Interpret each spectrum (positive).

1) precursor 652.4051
652.404	77.69 C35H58NO10+ (precursor)
634.395	13.02 C35H56NO9+ (H2O lost)
592.384	100.00 C33H54NO8+ (C2H4O2 lost)
574.374	22.67 C33H52NO7+ (C2H6O3 lost)
545.348	10.98 C32H49O7+ (C3H9NO3 lost)
435.274	6.26 C25H39O6+
273.220	4.52 C19H29O+
255.210	49.90 C19H27+
178.123	6.62 C11H16NO+
173.132	6.74 C13H17+
165.091	4.27 C10H13O2+
164.107	3.30
161.132	32.35 C12H17+
161.096	8.95 C11H13O+
159.117	8.27 C12H15+
156.102	5.56 C8H14NO2+
147.117	14.07
145.101	9.09 C11H13+
135.080	4.51 C9H11O+
133.101	5.17
121.101	4.99
121.065	16.31 C8H9O+
119.086	5.73 C9H11+
107.085	6.30 C8H11+
105.070	6.12 C8H9+
100.075	9.14 C5H10NO+
97.029	6.48 C5H5O2+
95.085	4.05 C7H11+
93.070	4.81 C7H9+
91.054	3.64
91.039	11.24 C3H7O3+
85.028	8.34 C4H5O2+
81.070	4.51 C6H9+
81.034	4.07 C5H5O+
73.029	5.00 C3H5O2+
70.065	10.53 C4H8N+
ID: Composition C35H58NO10+; not identified further. Class: Steroids and steroid derivatives. Confidence 0.98. RT = 1.7 min

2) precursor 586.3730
586.373	100.00 C34H52NO7+ (precursor)
568.362	40.38 C34H50NO6+ (H2O lost)
406.312	4.30
388.299	3.55 C28H38N+ (C6H14O7 lost)
271.206	1.85
253.194	10.28 C19H25+
211.148	1.64
197.133	1.68
159.117	4.00 C12H15+
157.101	11.06 C12H13+
147.117	4.75
145.101	1.59
143.085	1.16
136.112	53.71 C9H14N+
135.104	5.02
134.096	39.11 C9H12N+
133.101	4.95
131.085	1.83
121.101	2.93
109.101	3.15 C8H13+
107.085	2.53 C8H11+
105.070	1.48
97.028	4.05 C5H5O2+
95.086	1.15
91.039	3.02 C3H7O3+
85.028	3.85 C4H5O2+
81.070	1.38
73.029	2.31 C3H5O2+
ID: Composition C34H52NO7+; not identified further. Class: Steroids and steroid derivatives. Confidence 0.93. RT = 1.8 min

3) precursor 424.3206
424.321	100.00 C28H42NO2+ (precursor)
406.310	54.15 C28H40NO+ (H2O lost)
271.205	8.35 C19H27O+ (C9H15NO lost)
253.194	8.84 C19H25+ (C9H17NO2 lost)
159.117	4.15 C12H15+
157.100	6.06 C12H13+
147.117	3.67
140.068	3.31
136.112	43.12 C9H14N+
135.103	3.59
134.096	33.15 C9H12N+
121.101	4.75
109.101	3.75 C8H13+
105.069	3.15 C8H9+
90.025	3.06
ID: Composition C28H42NO2+; not identified further. Class: Steroids and steroid derivatives. Confidence 0.99. RT = 1.8 min

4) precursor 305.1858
305.186	14.11 C17H25N2O3+ (precursor)
245.165	19.92 C15H21N2O+ (C2H4O2 lost)
180.102	100.00 C10H14NO2+ (C7H11NO lost)
168.102	6.49 C9H14NO2+ (C8H11NO lost)
167.094	2.48
166.086	25.34 C9H12NO2+ (C8H13NO lost)
162.091	3.81
138.091	15.21 C8H12NO+ (C9H13NO2 lost)
124.076	12.70 C7H10NO+ (C10H15NO2 lost)
121.088	3.27
120.080	5.68 C8H10N+ (C9H15NO3 lost)
110.096	2.39
108.081	11.52 C7H10N+ (C10H15NO3 lost)
95.085	11.60 C7H11+
ID: Composition C17H25N2O3+; not identified further. Confidence 0.98. RT = 1.8 min

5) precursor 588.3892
588.388	100.00 C34H54NO7+ (precursor)
570.378	37.45 C34H52NO6+ (H2O lost)
408.326	2.86 C28H42NO+ (C6H12O6 lost)
255.210	14.47 C19H27+
173.132	2.80 C13H17+
161.132	14.84 C12H17+
159.117	4.09 C12H15+
147.127	1.16
147.117	5.13
145.101	2.71 C11H13+
136.112	44.21 C9H14N+
135.104	3.32
134.096	35.67 C9H12N+
133.101	1.86
131.085	1.04
127.039	1.06
121.101	0.93
121.088	1.40
119.085	1.69
109.101	1.02
107.085	1.19
105.070	2.05 C8H9+
97.028	2.55 C5H5O2+
95.085	1.18
93.070	0.95
91.054	1.02
91.039	3.23 C3H7O3+
85.028	2.70 C4H5O2+
81.070	1.45
73.029	1.61
ID: Composition C34H54NO7+; not identified further. Confidence 0.97. RT = 1.8 min

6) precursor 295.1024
277.985	2.69
241.069	3.93
191.059	2.47
145.049	15.78 C6H9O4+ (C5H10O5 lost)
133.049	17.86 C5H9O4+ (C6H10O5 lost)
127.039	13.96 C6H7O3+ (C5H12O6 lost)
121.028	4.58 C7H5O2+ (C4H14O7 lost)
115.039	78.27 C5H7O3+ (C6H12O6 lost)
109.040	2.47
109.028	3.34
107.049	4.26 C7H7O+ (C4H12O8 lost)
97.028	69.34 C5H5O2+ (C6H14O7 lost)
91.039	4.04 C3H7O3+
87.044	6.90 C4H7O2+
85.028	68.99 C4H5O2+
83.054	2.30
82.917	2.26
73.029	100.00 C3H5O2+
71.013	9.14 C3H3O2+
ID: Composition C11H19O9+; not identified further. Confidence 1.00. RT = 1.9 min

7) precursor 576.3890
576.388	100.00 C33H54NO7+ (precursor)
558.378	12.34 C33H52NO6+ (H2O lost)
396.325	1.05 C27H42NO+ (C6H12O6 lost)
271.205	1.22 C19H27O+
253.195	9.56 C19H25+
225.163	0.95 C17H21+
211.147	1.02 C16H19+
197.132	1.75 C15H17+
185.132	1.02 C14H17+
173.132	1.07 C13H17+
171.117	1.93 C13H15+
159.117	4.36 C12H15+
157.101	10.20 C12H13+
147.116	4.94
145.101	2.59 C11H13+
143.085	2.36 C11H11+
133.101	3.91
131.085	2.39 C10H11+
127.039	1.15 C6H7O3+
126.127	5.35 C8H16N+
124.112	3.65 C8H14N+
121.101	2.79
119.085	1.52 C9H11+
114.091	3.07 C6H12NO+
109.101	3.38 C8H13+
107.085	2.84 C8H11+
105.070	2.20 C8H9+
97.028	3.59 C5H5O2+
95.085	1.30 C7H11+
93.070	1.38 C7H9+
91.054	1.25 C7H7+
91.039	4.38 C3H7O3+
85.028	4.54 C4H5O2+
81.070	2.47 C6H9+
73.029	2.56 C3H5O2+
70.065	5.81 C4H8N+
ID: Composition C33H54NO7+; not identified further. Class: Steroids and steroid derivatives. Confidence 1.00. RT = 1.9 min

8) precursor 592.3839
592.384	41.87 C33H54NO8+ (precursor)
574.465	3.16
574.373	58.69 C33H52NO7+ (H2O lost)
435.274	43.46 C25H39O6+ (C8H15NO2 lost)
273.220	10.21
255.210	76.46 C19H27+
199.148	3.90
173.132	8.70 C13H17+
165.091	4.14 C10H13O2+
164.107	7.70 C10H14NO+
161.132	43.73 C12H17+
159.117	13.21 C12H15+
149.133	2.64
147.117	21.23
145.101	10.08 C11H13+
140.107	100.00 C8H14NO+
135.117	5.36
133.101	8.19
131.085	2.54
127.039	3.71
121.101	4.85
119.085	4.10 C9H11+
115.039	3.00
109.101	2.49
107.085	6.96 C8H11+
105.070	7.65 C8H9+
97.028	12.63 C5H5O2+
95.085	2.82
93.070	3.25
91.054	3.99
91.039	11.15 C3H7O3+
85.028	12.35 C4H5O2+
84.081	5.68 C5H10N+
81.070	5.96 C6H9+
79.054	2.99
73.029	4.90 C3H5O2+
ID: Composition C33H54NO8+; not identified further. Class: Steroids and steroid derivatives. Confidence 0.99. RT = 1.9 min

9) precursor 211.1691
193.158	17.96 C13H21O+ (H2O lost)
193.122	7.61
175.148	26.00 C13H19+ (2 H2O lost)
175.111	4.24
153.128	3.10
151.148	11.21 C11H19+ (C2H4O2 lost)
151.111	11.42 C10H15O+ (C3H8O lost)
149.132	7.78 C11H17+ (C2H6O2 lost)
149.059	2.87
147.117	4.61
137.096	15.95 C9H13O+ (C4H10O lost)
135.117	73.54
133.101	19.20
131.085	3.36
123.117	8.79
123.080	15.97 C8H11O+ (C5H12O lost)
121.101	13.85
119.085	25.02
111.080	5.01 C7H11O+ (C6H12O lost)
109.101	100.00 C8H13+ (C5H10O2 lost)
109.065	12.96 C7H9O+ (C6H14O lost)
107.085	20.12 C8H11+ (C5H12O2 lost)
105.070	8.43 C8H9+ (C5H14O2 lost)
99.080	3.59
97.101	3.51
95.085	36.87 C7H11+ (C6H12O2 lost)
95.049	9.74 C6H7O+ (C7H16O lost)
93.070	10.38 C7H9+ (C6H14O2 lost)
91.054	9.07 C7H7+ (C6H16O2 lost)
85.065	3.71
83.086	10.23 C6H11+ (C7H12O2 lost)
83.049	16.03 C5H7O+ (C8H16O lost)
81.070	28.59 C6H9+ (C7H14O2 lost)
81.034	20.96 C5H5O+ (C8H18O lost)
79.054	6.17 C6H7+ (C7H16O2 lost)
71.050	3.02
ID: Composition C13H23O2+; not identified further. Confidence 1.00. RT = 1.9 min

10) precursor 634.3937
634.394	50.49 C35H56NO9+ (precursor)
616.383	5.05 C35H54NO8+ (H2O lost)
574.373	100.00 C33H52NO7+ (C2H4O2 lost)
556.363	6.11 C33H50NO6+ (C2H6O3 lost)
545.347	11.11 C32H49O7+ (C3H7NO2 lost)
433.258	3.70
271.205	11.86 C19H27O+
253.195	37.18 C19H25+
211.148	3.17
197.132	3.02
171.117	4.74 C13H15+
163.112	7.76 C11H15O+
162.127	6.13 C11H16N+
161.132	2.79
159.117	7.70 C12H15+
157.101	19.18 C12H13+
149.096	12.68 C10H13O+
147.117	8.67
145.101	7.48 C11H13+
140.107	4.86 C8H14NO+
133.101	6.14
131.085	14.88 C10H11+
127.039	3.12
124.112	3.07
121.101	9.04
109.101	7.43 C8H13+
107.085	6.98 C8H11+
105.070	4.33 C8H9+
97.028	7.37 C5H5O2+
93.070	5.25 C7H9+
91.039	9.50 C3H7O3+
85.028	9.66 C4H5O2+
84.081	13.13 C5H10N+
81.070	3.62
73.029	4.58 C3H5O2+
70.065	3.85
ID: Ion C35H56NO9+, likely [M+H]+ of C35H55NO9; structure open. Class: Steroids and steroid derivatives. Confidence 0.96. RT = 2.0 min.
Structure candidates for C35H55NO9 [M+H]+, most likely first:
- CC(=O)OC1CC(C)CNC12OC1CC3C4CC=C5CC(OC6OC(CO)C(O)C(O)C6O)CCC5(C)C4CCC3(C)C1C2C (in silico) 15%
- CC(=O)OC1CC2C(CC=C3CC(OC4OC(CO)C(O)C(O)C4O)CCC32C)C2CCC(C(C)(O)C3=NCC(C)CC3)C12C 4%
- other 81%

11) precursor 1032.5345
1032.535	100.00 C50H82NO21+ (precursor)
576.389	11.26 C33H54NO7+
414.336	29.81 C27H44NO2+
396.326	14.72 C27H42NO+
271.205	9.03 C19H27O+
253.195	36.45 C19H25+
211.148	7.19 C16H19+
197.132	6.85 C15H17+
171.116	7.65 C13H15+
159.116	16.80 C12H15+
157.101	27.86 C12H13+
147.117	21.42
145.101	9.94 C11H13+
145.049	18.92 C6H9O4+
143.085	11.97 C11H11+
133.101	10.63
131.085	9.75 C10H11+
127.039	22.91 C6H7O3+
126.127	33.15 C8H16N+
124.112	17.02 C8H14N+
121.101	12.10
115.039	17.33 C5H7O3+
114.091	13.29 C6H12NO+
109.101	13.82 C8H13+
109.028	11.45 C6H5O2+
107.086	10.69 C8H11+
105.070	12.93 C8H9+
97.028	55.47 C5H5O2+
93.070	6.37 C7H9+
91.054	7.05 C7H7+
85.028	79.93 C4H5O2+
81.070	8.82 C6H9+
81.034	9.85 C5H5O+
79.054	6.31 C6H7+
73.029	42.60 C3H5O2+
70.065	18.64 C4H8N+
ID: Composition C50H82NO21+; not identified further. Class: Steroids and steroid derivatives. Confidence 0.95. RT = 2.0 min

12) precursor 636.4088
636.409	53.71 C35H58NO9+ (precursor)
618.399	5.73 C35H56NO8+ (H2O lost)
576.388	100.00 C33H54NO7+ (C2H4O2 lost)
558.378	9.61 C33H52NO6+ (C2H6O3 lost)
547.361	12.01 C32H51O7+ (C3H7NO2 lost)
435.273	14.38 C25H39O6+
273.221	8.06 C19H29O+
255.210	68.51 C19H27+
173.132	7.71 C13H17+
163.111	10.80 C11H15O+
162.127	8.40 C11H16N+
161.132	41.14 C12H17+
159.117	12.57 C12H15+
149.096	20.32 C10H13O+
147.117	18.86
145.101	13.90 C11H13+
140.107	8.95 C8H14NO+
135.116	4.27
133.101	7.31
131.085	22.09 C10H11+
127.039	4.48 C6H7O3+
121.101	11.27
119.085	6.69 C9H11+
109.065	4.59 C7H9O+
107.085	10.39 C8H11+
105.070	9.72 C8H9+
97.028	9.48 C5H5O2+
95.085	5.69 C7H11+
93.070	7.54 C7H9+
91.054	5.40 C7H7+
91.039	12.50 C3H7O3+
85.028	12.24 C4H5O2+
84.081	17.97 C5H10N+
81.070	5.31 C6H9+
73.029	5.80 C3H5O2+
70.065	6.62 C4H8N+
ID: Ion C35H58NO9+, likely [M+H]+ of C35H57NO9; structure open. Class: Steroids and steroid derivatives. Confidence 0.94. RT = 2.0 min.
Structure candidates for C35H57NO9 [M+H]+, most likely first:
- CC(=O)OC1CC(C)CNC12OC1CC3C4CCC5CC(OC6OC(CO)C(O)C(O)C6O)CCC5(C)C4CCC3(C)C1C2C (in silico) 18%
- other 82%

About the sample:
The study covers: Homo sapiens, Solanum lycopersicum
Acquired on: Q Exactive
Study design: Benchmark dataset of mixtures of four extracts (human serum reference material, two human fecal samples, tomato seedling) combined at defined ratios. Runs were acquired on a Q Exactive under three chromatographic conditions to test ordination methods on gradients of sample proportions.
Sample metadata: material: mixture of extracts; group: mixture percent fecal 1_fecal 2_tomato_serum: 25_0_75_0; method: C18-RTshift chromatography, positive mode, Q Exactive; extract: 70/30 methanol/water, SPE
Study: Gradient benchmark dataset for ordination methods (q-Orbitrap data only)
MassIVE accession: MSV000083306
